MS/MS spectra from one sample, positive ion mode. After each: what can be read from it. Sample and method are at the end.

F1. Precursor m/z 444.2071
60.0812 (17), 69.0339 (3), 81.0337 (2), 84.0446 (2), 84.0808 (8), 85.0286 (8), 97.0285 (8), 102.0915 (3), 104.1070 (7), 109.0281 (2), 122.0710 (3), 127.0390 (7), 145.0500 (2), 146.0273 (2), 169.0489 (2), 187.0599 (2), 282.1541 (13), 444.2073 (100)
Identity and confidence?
The ion is C17H34NO12+. (p = 0.95). Observed at 0.3 min.
Peak formulas, by exact mass: m/z 60.0812 C3H10N+ | m/z 69.0339 C4H5O+ | m/z 81.0337 C5H5O+ | m/z 84.0446 C4H6NO+ | m/z 84.0808 C5H10N+ | m/z 85.0286 C4H5O2+ | m/z 97.0285 C5H5O2+ | m/z 102.0915 C5H12NO+ | m/z 104.1070 C5H14NO+ | m/z 109.0281 C6H5O2+ | m/z 127.0390 C6H7O3+ | m/z 145.0500 C6H9O4+ | m/z 169.0489 C8H9O4+ | m/z 187.0599 C8H11O5+ | m/z 282.1541 C11H24NO7+ | m/z 444.2073 C17H34NO12+ (precursor)

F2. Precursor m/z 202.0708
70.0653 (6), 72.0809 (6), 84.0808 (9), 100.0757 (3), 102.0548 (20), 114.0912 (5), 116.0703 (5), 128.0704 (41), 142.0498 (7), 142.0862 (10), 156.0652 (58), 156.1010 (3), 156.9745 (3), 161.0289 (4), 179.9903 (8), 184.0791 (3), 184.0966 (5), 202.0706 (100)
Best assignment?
The ion is C8H12NO5+. Likely class: Carboxylic acids and derivatives. (p = 0.99). Observed at 0.3 min.
Peak formulas, by exact mass: m/z 70.0653 C4H8N+ | m/z 72.0809 C4H10N+ | m/z 84.0808 C5H10N+ | m/z 100.0757 C5H10NO+ | m/z 102.0548 C4H8NO2+ | m/z 114.0912 C6H12NO+ loss of C2O4 | m/z 116.0703 C5H10NO2+ loss of C3H2O3 | m/z 128.0704 C6H10NO2+ loss of C2H2O3 | m/z 142.0498 C6H8NO3+ loss of C2H4O2 | m/z 156.0652 C7H10NO3+ loss of CH2O2 | m/z 202.0706 C8H12NO5+ (precursor)

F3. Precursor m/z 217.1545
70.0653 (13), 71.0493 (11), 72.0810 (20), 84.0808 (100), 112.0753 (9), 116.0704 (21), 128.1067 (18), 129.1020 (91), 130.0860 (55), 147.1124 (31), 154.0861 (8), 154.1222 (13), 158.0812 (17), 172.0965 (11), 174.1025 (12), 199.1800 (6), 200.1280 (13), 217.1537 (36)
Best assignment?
C10H20N2O3, [M+H]+: Lys-C4:0 or an isomer (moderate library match). N(C(=O)CCC)C(CCCCN)C(=O)O Could also be C4:0 N-Acyl Lysine (CCCC(=O)NCCCCC(N)C(=O)O). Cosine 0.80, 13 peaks. Observed at 0.4 min.
Peak formulas, by exact mass: m/z 70.0653 C4H8N+ | m/z 71.0493 C4H7O+ | m/z 72.0810 C4H10N+ | m/z 84.0808 C5H10N+ | m/z 112.0753 C6H10NO+ | m/z 116.0704 C5H10NO2+ | m/z 129.1020 C6H13N2O+ loss of C4H8O2 | m/z 130.0860 C6H12NO2+ loss of C4H9NO | m/z 147.1124 C6H15N2O2+ loss of C4H6O | m/z 154.1222 C9H16NO+ loss of CH5NO2 | m/z 200.1280 C10H18NO3+ loss of NH3 | m/z 217.1537 C10H21N2O3+ (precursor)

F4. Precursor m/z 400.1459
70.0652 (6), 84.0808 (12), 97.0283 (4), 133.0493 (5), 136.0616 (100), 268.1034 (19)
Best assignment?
Likely formula C15H21N5O8 ([M+H]+, ion C15H22N5O8+). Likely class: Purine nucleosides. (p = 0.97). Observed at 0.4 min.
Structure candidates for C15H21N5O8 [M+H]+, most likely first: Nc1ncnc2c1ncn2C1OC(COC2OC(CO)C(O)C2O)C(O)C1O, p=0.17 | Nc1ncnc2c1ncn2C1OC(CO)C(O)C1OC1OC(CO)C(O)C1O, p=0.12 | OCC1OC(Nc2ncnc3c2ncn3C2OC(CO)C(O)C2O)C(O)C1O, p=0.12 | Nc1ncnc2c1ncn2C1OC(CO)C(OC2OC(CO)C(O)C2O)C1O, p=0.05 | N=c1c2ncn(C3OC(CO)C(O)C3O)c2ncn1C1OC(CO)C(O)C1O, p=0.03 | none of these, p=0.51
Peak formulas, by exact mass: m/z 70.0652 C4H8N+ | m/z 84.0808 C5H10N+ | m/z 97.0283 C5H5O2+ | m/z 133.0493 C5H9O4+ | m/z 136.0616 C5H6N5+ | m/z 268.1034 C10H14N5O4+

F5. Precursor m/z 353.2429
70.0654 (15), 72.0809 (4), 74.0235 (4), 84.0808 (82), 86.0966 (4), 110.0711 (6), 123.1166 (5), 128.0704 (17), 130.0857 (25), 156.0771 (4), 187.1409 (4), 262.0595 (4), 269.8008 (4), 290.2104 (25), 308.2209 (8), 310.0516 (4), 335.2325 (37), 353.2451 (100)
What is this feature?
The ion is C19H33N2O4+. (p = 0.99). Observed at 0.4 min.
Structure candidates for C19H32N2O4 [M+H]+, most likely first: CC(C)CC(=NCCCCC(N)C(=O)O)C1=C(O)CC(C)(C)CC1=O, p=0.35 | none of these, p=0.65
Peak formulas, by exact mass: m/z 70.0654 C4H8N+ | m/z 72.0809 C4H10N+ | m/z 74.0235 C2H4NO2+ | m/z 84.0808 C5H10N+ | m/z 86.0966 C5H12N+ | m/z 123.1166 C9H15+ | m/z 128.0704 C6H10NO2+ | m/z 130.0857 C6H12NO2+ | m/z 290.2104 C18H28NO2+ loss of CH5NO2 | m/z 308.2209 C18H30NO3+ loss of CH3NO | m/z 335.2325 C19H31N2O3+ loss of H2O | m/z 353.2451 C19H33N2O4+ (precursor)

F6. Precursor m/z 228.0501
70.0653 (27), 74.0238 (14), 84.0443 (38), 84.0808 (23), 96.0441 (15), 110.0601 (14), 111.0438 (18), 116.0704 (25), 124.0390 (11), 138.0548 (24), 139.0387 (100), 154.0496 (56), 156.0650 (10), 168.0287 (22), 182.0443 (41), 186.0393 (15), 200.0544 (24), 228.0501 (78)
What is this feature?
Tentative composition C9H10NO6+. (p = 0.76). Observed at 0.5 min.
Peak formulas, by exact mass: m/z 74.0238 C2H4NO2+ | m/z 84.0443 C4H6NO+ | m/z 96.0441 C5H6NO+ | m/z 110.0601 C6H8NO+ | m/z 111.0438 C6H7O2+ | m/z 124.0390 C6H6NO2+ | m/z 138.0548 C7H8NO2+ loss of C2H2O4 | m/z 139.0387 C7H7O3+ loss of C2H3NO3 | m/z 154.0496 C7H8NO3+ loss of C2H2O3 | m/z 156.0650 C7H10NO3+ loss of C2O3 | m/z 168.0287 C7H6NO4+ loss of C2H4O2 | m/z 182.0443 C8H8NO4+ loss of CH2O2 | m/z 186.0393 C7H8NO5+ loss of C2H2O | m/z 200.0544 C8H10NO5+ loss of CO | m/z 228.0501 C9H10NO6+ (precursor)

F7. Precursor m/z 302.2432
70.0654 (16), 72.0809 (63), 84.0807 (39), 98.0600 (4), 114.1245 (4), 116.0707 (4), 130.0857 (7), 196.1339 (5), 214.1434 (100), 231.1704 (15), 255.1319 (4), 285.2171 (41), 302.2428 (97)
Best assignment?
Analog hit: 3-hydroxybutyroyl spermidine | CC(O)CC(=O)NCCCCNCCCN | [M+H]+ | delta +70.0419 | +C4H6O. 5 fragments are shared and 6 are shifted. That gives C15H31N3O3 ([M+H]+). The link is tentative. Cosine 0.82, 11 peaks. Observed at 0.5 min.
Peak formulas, by exact mass: m/z 72.0809 C4H10N+ | m/z 84.0807 C5H10N+ | m/z 98.0600 C5H8NO+ | m/z 116.0707 C5H10NO2+ | m/z 214.1434 C11H20NO3+ loss of C4H12N2 | m/z 231.1704 C11H23N2O3+ loss of C4H9N | m/z 285.2171 C15H29N2O3+ loss of NH3 | m/z 302.2428 C15H32N3O3+ (precursor)

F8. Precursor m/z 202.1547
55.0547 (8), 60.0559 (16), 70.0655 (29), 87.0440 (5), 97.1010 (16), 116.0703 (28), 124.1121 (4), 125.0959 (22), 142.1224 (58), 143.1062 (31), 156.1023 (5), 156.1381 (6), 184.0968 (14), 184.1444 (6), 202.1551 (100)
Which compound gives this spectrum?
Likely formula C9H19N3O2 ([M+H]+, ion C9H20N3O2+). (p = 0.97). Observed at 0.7 min.
Structure candidates for C9H19N3O2 [M+H]+, most likely first: 5-(diaminomethylideneamino)-2-propylpentanoic acid, CCCC(CCCN=C(N)N)C(=O)O, p=0.18 | 5-(diaminomethylideneamino)-2-propan-2-ylpentanoic acid, CC(C)C(CCCN=C(N)N)C(=O)O, p=0.05 | 2-(4-hydroxy-6-methyl-5-oxoheptyl)guanidine, CC(C)C(=O)C(O)CCCN=C(N)N, p=0.03 | 8-(diaminomethylideneamino)octanoic acid, NC(N)=NCCCCCCCC(=O)O, p=0.03 | none of these, p=0.71
Peak formulas, by exact mass: m/z 55.0547 C4H7+ | m/z 70.0655 C4H8N+ | m/z 87.0440 C4H7O2+ | m/z 97.1010 C7H13+ | m/z 116.0703 C5H10NO2+ loss of C4H10N2 | m/z 124.1121 C8H14N+ loss of CH6N2O2 | m/z 125.0959 C8H13O+ loss of CH7N3O | m/z 142.1224 C8H16NO+ loss of CH4N2O | m/z 143.1062 C8H15O2+ loss of CH5N3 | m/z 156.1023 C8H14NO2+ loss of CH6N2 | m/z 184.1444 C9H18N3O+ loss of H2O | m/z 202.1551 C9H20N3O2+ (precursor)

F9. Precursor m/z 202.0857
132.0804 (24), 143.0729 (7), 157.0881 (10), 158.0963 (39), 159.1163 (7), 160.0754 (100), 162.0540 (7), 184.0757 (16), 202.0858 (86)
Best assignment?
The ion is C12H12NO2+. (p = 0.99). Observed at 2.3 min.
Peak formulas, by exact mass: m/z 132.0804 C9H10N+ loss of C3H2O2 | m/z 158.0963 C11H12N+ loss of CO2 | m/z 160.0754 C10H10NO+ loss of C2H2O | m/z 162.0540 C9H8NO2+ loss of C3H4 | m/z 184.0757 C12H10NO+ loss of H2O | m/z 202.0858 C12H12NO2+ (precursor)

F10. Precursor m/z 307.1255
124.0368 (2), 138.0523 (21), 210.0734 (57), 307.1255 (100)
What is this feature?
Likely formula C13H20N2O5 ([M+Na]+, ion C13H20N2NaO5+). (p = 0.99). Observed at 2.4 min.
Peak formulas, by exact mass: m/z 124.0368 C4H7NNaO2+ | m/z 138.0523 C5H9NNaO2+ | m/z 210.0734 C8H13NNaO4+ loss of C5H7NO | m/z 307.1255 C13H20N2NaO5+ (precursor)

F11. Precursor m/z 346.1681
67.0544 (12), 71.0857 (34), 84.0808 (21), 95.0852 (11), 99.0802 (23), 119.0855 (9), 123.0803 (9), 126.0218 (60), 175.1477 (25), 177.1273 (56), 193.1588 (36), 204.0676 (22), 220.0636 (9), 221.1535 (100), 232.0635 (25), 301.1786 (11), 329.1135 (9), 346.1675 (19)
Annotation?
The ion is C16H28NO5S+. (p = 0.99). Observed at 3.1 min.
Peak formulas, by exact mass: m/z 67.0544 C5H7+ | m/z 71.0857 C5H11+ | m/z 84.0808 C5H10N+ | m/z 95.0852 C7H11+ | m/z 99.0802 C6H11O+ | m/z 119.0855 C9H11+ | m/z 123.0803 C8H11O+ | m/z 126.0218 C2H8NO3S+ | m/z 175.1477 C13H19+ | m/z 177.1273 C12H17O+ | m/z 193.1588 C13H21O+ | m/z 220.0636 C8H14NO4S+ | m/z 221.1535 C14H21O2+ | m/z 232.0635 C9H14NO4S+ | m/z 346.1675 C16H28NO5S+ (precursor)

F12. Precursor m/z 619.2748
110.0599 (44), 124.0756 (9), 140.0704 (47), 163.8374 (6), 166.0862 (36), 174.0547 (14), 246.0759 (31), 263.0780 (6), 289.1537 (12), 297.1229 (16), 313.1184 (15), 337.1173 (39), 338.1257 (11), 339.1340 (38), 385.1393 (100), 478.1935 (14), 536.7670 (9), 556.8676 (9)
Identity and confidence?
Likely formula C33H38N4O8 ([M+H]+, ion C33H39N4O8+). Likely class: Tetrapyrroles and derivatives. (p = 0.90). Observed at 3.5 min.
Peak formulas, by exact mass: m/z 110.0599 C6H8NO+ | m/z 124.0756 C7H10NO+ | m/z 140.0704 C7H10NO2+ | m/z 166.0862 C9H12NO2+ | m/z 174.0547 C10H8NO2+ | m/z 246.0759 C13H12NO4+ | m/z 263.0780 C11H11N4O4+ | m/z 289.1537 C16H21N2O3+ | m/z 297.1229 C17H17N2O3+ | m/z 313.1184 C17H17N2O4+ | m/z 337.1173 C19H17N2O4+ | m/z 338.1257 C19H18N2O4+• | m/z 339.1340 C19H19N2O4+ | m/z 385.1393 C20H21N2O6+

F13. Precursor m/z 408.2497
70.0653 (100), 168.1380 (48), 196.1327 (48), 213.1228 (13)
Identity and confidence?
Likely formula C21H33N3O5 ([M+H]+, ion C21H34N3O5+). (p = 0.99). Observed at 3.5 min.
Structure candidates for C21H33N3O5 [M+H]+, most likely first: CC(C)CCC(=O)N1CCCC1C(=O)N1CCCC1C(=O)N1CCCC1C(=O)O (in silico), p=0.20 | none of these, p=0.80
Peak formulas, by exact mass: m/z 70.0653 C4H8N+ | m/z 168.1380 C10H18NO+ | m/z 196.1327 C11H18NO2+ | m/z 213.1228 C10H17N2O3+

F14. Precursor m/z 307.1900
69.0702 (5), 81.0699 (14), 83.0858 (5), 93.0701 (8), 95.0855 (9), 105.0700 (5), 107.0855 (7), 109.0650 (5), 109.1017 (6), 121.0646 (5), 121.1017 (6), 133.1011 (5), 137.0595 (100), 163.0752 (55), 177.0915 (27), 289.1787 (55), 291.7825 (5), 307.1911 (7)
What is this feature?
The ion is C18H27O4+. (p = 0.99). Observed at 3.9 min.
Peak formulas, by exact mass: m/z 69.0702 C5H9+ | m/z 81.0699 C6H9+ | m/z 83.0858 C6H11+ | m/z 93.0701 C7H9+ | m/z 95.0855 C7H11+ | m/z 105.0700 C8H9+ | m/z 107.0855 C8H11+ | m/z 109.0650 C7H9O+ | m/z 109.1017 C8H13+ | m/z 121.0646 C8H9O+ | m/z 121.1017 C9H13+ | m/z 133.1011 C10H13+ | m/z 137.0595 C8H9O2+ | m/z 163.0752 C10H11O2+ | m/z 177.0915 C11H13O2+ | m/z 289.1787 C18H25O3+ loss of H2O | m/z 307.1911 C18H27O4+ (precursor)

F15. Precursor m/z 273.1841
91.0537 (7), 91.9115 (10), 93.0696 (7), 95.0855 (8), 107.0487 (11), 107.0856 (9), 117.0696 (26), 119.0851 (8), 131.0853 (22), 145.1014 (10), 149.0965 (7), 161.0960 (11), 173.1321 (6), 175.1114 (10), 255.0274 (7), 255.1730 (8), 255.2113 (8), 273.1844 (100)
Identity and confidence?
The ion is C18H25O2+. (p = 0.99). Observed at 4.1 min.
Peak formulas, by exact mass: m/z 91.0537 C7H7+ | m/z 93.0696 C7H9+ | m/z 95.0855 C7H11+ | m/z 107.0487 C7H7O+ | m/z 107.0856 C8H11+ | m/z 117.0696 C9H9+ | m/z 119.0851 C9H11+ | m/z 131.0853 C10H11+ | m/z 145.1014 C11H13+ | m/z 149.0965 C10H13O+ | m/z 161.0960 C11H13O+ | m/z 173.1321 C13H17+ | m/z 175.1114 C12H15O+ loss of C6H10O | m/z 255.1730 C18H23O+ loss of H2O | m/z 273.1844 C18H25O2+ (precursor)

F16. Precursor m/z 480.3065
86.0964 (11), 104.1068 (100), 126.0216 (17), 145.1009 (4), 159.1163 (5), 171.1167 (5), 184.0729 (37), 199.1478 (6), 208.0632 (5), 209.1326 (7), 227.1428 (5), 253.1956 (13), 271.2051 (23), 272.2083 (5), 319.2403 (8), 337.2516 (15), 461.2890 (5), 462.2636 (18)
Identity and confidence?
lysophosphatidylcholine; LPC 15:1; C23H46NO7P; [M+H]+. Observed at 4.3 min.
Peak formulas, by exact mass: m/z 86.0964 C5H12N+ | m/z 104.1068 C5H14NO+ | m/z 145.1009 C11H13+ | m/z 159.1163 C12H15+ | m/z 171.1167 C13H15+ | m/z 184.0729 C5H15NO4P+ | m/z 199.1478 C15H19+ | m/z 209.1326 C16H17+ | m/z 227.1428 C16H19O+ | m/z 253.1956 C19H25+ | m/z 319.2403 C17H36O3P+

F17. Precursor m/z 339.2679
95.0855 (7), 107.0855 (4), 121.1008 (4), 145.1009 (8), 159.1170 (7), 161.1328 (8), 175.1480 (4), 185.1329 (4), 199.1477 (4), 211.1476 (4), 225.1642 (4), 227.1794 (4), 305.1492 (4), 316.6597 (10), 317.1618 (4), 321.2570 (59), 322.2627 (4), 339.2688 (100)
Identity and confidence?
Tentative composition C24H35O+. (p = 0.79). Observed at 5.1 min.
Structure candidates for C24H34O [M+H]+, most likely first: CC12CCC3C(CCC4CC(=C5C=CC=C5)CCC43C)C1CCC2O, p=0.21 | C=C1CCCCC1=CC=C1CCCC2(C)C1CCC2C(C)C=CC=O, p=0.08 | CC(C=CC1=C(C)CCCC1(C)C)=CC=C1CCCCCC1=CC=O, p=0.05 | none of these, p=0.66
Peak formulas, by exact mass: m/z 95.0855 C7H11+ | m/z 107.0855 C8H11+ | m/z 121.1008 C9H13+ | m/z 145.1009 C11H13+ | m/z 159.1170 C12H15+ | m/z 161.1328 C12H17+ | m/z 175.1480 C13H19+ | m/z 185.1329 C14H17+ | m/z 199.1477 C15H19+ | m/z 211.1476 C16H19+ | m/z 225.1642 C17H21+ | m/z 227.1794 C17H23+ | m/z 321.2570 C24H33+ loss of H2O | m/z 339.2688 C24H35O+ (precursor)

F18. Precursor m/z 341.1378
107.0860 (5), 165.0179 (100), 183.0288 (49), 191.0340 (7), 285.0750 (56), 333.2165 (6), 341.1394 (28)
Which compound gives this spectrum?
The ion is C20H21O5+. Likely class: Flavonoids. (p = 1.00). Observed at 5.3 min.
Peak formulas, by exact mass: m/z 107.0860 C8H11+ | m/z 165.0179 C8H5O4+ | m/z 183.0288 C8H7O5+ | m/z 191.0340 C10H7O4+ | m/z 285.0750 C16H13O5+ loss of C4H8 | m/z 341.1394 C20H21O5+ (precursor)

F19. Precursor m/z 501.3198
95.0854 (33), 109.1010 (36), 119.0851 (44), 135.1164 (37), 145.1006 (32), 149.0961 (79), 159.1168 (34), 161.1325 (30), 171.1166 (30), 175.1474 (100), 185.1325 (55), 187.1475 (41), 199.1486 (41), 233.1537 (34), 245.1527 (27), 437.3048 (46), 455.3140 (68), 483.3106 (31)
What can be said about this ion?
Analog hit: ilexgeninA | CC1CCC2(C(=O)O)CCC3(C)C(=CCC4C5(C)CCC(O)C(C)(C(=O)O)C5CCC43C)C2C1(C)O | [M+H]+ | delta -2.0157 | -H2. (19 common, 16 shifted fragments) Likely C30H44O6, observed as [M+H]+. The scaffold is a hypothesis. Observed at 5.4 min.
Peak formulas, by exact mass: m/z 95.0854 C7H11+ | m/z 109.1010 C8H13+ | m/z 119.0851 C9H11+ | m/z 135.1164 C10H15+ | m/z 145.1006 C11H13+ | m/z 159.1168 C12H15+ | m/z 161.1325 C12H17+ | m/z 171.1166 C13H15+ | m/z 175.1474 C13H19+ | m/z 185.1325 C14H17+ | m/z 187.1475 C14H19+ | m/z 199.1486 C15H19+ | m/z 245.1527 C16H21O2+ | m/z 437.3048 C29H41O3+ loss of CH2O2 + H2O | m/z 483.3106 C30H43O5+ loss of H2O

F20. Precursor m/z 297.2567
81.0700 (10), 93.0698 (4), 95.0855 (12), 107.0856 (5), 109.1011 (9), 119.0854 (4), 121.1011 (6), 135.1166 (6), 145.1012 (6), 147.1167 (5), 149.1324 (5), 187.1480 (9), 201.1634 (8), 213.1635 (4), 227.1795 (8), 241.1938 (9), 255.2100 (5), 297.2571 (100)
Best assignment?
The ion is C22H33+. (p = 0.94). Observed at 5.8 min.
Peak formulas, by exact mass: m/z 81.0700 C6H9+ | m/z 93.0698 C7H9+ | m/z 95.0855 C7H11+ | m/z 107.0856 C8H11+ | m/z 109.1011 C8H13+ | m/z 119.0854 C9H11+ | m/z 121.1011 C9H13+ | m/z 135.1166 C10H15+ | m/z 145.1012 C11H13+ | m/z 147.1167 C11H15+ | m/z 149.1324 C11H17+ | m/z 187.1480 C14H19+ | m/z 201.1634 C15H21+ loss of C7H12 | m/z 213.1635 C16H21+ loss of C6H12 | m/z 227.1795 C17H23+ loss of C5H10 | m/z 241.1938 C18H25+ loss of C4H8 | m/z 255.2100 C19H27+ loss of C3H6 | m/z 297.2571 C22H33+ (precursor)

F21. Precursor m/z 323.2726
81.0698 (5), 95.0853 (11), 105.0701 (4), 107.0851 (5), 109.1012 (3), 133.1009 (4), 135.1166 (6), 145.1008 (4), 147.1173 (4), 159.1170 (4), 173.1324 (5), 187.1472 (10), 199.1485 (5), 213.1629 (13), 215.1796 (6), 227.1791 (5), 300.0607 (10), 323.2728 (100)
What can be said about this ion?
The ion is C24H35+. (p = 0.94). Observed at 6.7 min.
Peak formulas, by exact mass: m/z 81.0698 C6H9+ | m/z 95.0853 C7H11+ | m/z 105.0701 C8H9+ | m/z 107.0851 C8H11+ | m/z 109.1012 C8H13+ | m/z 133.1009 C10H13+ | m/z 135.1166 C10H15+ | m/z 145.1008 C11H13+ | m/z 147.1173 C11H15+ | m/z 159.1170 C12H15+ | m/z 173.1324 C13H17+ | m/z 187.1472 C14H19+ | m/z 199.1485 C15H19+ | m/z 213.1629 C16H21+ | m/z 215.1796 C16H23+ | m/z 227.1791 C17H23+ loss of C7H12 | m/z 323.2728 C24H35+ (precursor)

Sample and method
Source: Mus musculus
Instrument: Q Exactive
Material: stool
Strain: C57BL/6N
Method: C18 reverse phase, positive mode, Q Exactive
Treatment: MV
Latitude and longitude as deposited: 42.06 N, 87.67 W
Time: pre sleep deprivation
Sleep: ad libitum
Extract: methanol-water (1:1)
Study: ONR Primary - Stool
